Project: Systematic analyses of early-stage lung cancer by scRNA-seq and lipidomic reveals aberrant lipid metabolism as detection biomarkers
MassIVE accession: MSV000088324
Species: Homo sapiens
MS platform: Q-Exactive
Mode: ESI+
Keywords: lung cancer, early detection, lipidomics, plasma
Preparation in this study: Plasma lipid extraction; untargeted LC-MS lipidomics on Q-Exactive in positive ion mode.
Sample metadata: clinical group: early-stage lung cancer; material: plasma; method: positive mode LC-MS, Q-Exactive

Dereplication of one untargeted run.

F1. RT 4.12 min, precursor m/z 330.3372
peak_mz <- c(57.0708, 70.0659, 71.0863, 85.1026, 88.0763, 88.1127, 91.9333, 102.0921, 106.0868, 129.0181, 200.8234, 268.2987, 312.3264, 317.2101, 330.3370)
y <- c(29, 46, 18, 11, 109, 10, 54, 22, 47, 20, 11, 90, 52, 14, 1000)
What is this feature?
The ion is C20H44NO2+. Estimated probability 1.00.
Annotated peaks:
- 57.0708 C4H9+
- 71.0863 C5H11+
- 85.1026 C6H13+
- 312.3264 C20H42NO+ (loss of H2O)
- 330.3370 C20H44NO2+ (precursor)

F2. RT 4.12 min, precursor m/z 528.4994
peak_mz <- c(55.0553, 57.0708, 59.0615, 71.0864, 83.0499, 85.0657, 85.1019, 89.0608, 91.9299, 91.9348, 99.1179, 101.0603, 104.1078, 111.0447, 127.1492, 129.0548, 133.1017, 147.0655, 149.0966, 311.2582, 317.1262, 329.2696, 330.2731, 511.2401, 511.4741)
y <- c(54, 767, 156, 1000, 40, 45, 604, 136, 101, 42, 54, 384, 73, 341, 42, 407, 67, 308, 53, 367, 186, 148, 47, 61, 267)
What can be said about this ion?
The ion is C32H66NO4+. Likely class: Fatty Acyls. Estimated probability 1.00.
Annotated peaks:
- 55.0553 C4H7+
- 57.0708 C4H9+
- 71.0864 C5H11+
- 83.0499 C5H7O+
- 85.0657 C5H9O+
- 85.1019 C6H13+
- 99.1179 C7H15+
- 101.0603 C5H9O2+
- 111.0447 C6H7O2+
- 127.1492 C9H19+
- 129.0548 C6H9O3+
- 133.1017 C10H13+
- 147.0655 C6H11O4+
- 149.0966 C10H13O+
- 329.2696 C19H37O4+
- 511.4741 C32H63O4+ (loss of NH3)

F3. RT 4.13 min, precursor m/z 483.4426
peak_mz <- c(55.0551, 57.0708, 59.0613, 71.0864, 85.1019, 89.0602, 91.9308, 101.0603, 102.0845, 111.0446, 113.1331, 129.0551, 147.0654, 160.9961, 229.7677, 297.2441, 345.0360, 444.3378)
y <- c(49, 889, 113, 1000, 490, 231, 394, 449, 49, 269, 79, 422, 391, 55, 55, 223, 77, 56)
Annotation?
Ion C30H59O4+, likely [M+H]+ of C30H58O4; structure open. Likely class: Fatty Acyls. Estimated probability 0.96.
Annotated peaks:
- 55.0551 C4H7+
- 57.0708 C4H9+
- 71.0864 C5H11+
- 85.1019 C6H13+
- 101.0603 C5H9O2+
- 111.0446 C6H7O2+
- 113.1331 C8H17+
- 129.0551 C6H9O3+
- 147.0654 C6H11O4+
- 297.2441 C18H33O3+
Possible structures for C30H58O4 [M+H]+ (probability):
- bis(10-methylundecyl) hexanedioate, CC(C)CCCCCCCCCOC(=O)CCCCC(=O)OCCCCCCCCCC(C)C (0.24)
- didodecyl hexanedioate, CCCCCCCCCCCCOC(=O)CCCCC(=O)OCCCCCCCCCCCC (0.09)
- bis(2-ethyldecyl) hexanedioate, CCCCCCCCC(CC)COC(=O)CCCCC(=O)OCC(CC)CCCCCCCC (0.05)
- bis(2-butyloctyl) hexanedioate, CCCCCCC(CCCC)COC(=O)CCCCC(=O)OCC(CCCC)CCCCCC (0.04)
- not listed (0.58)
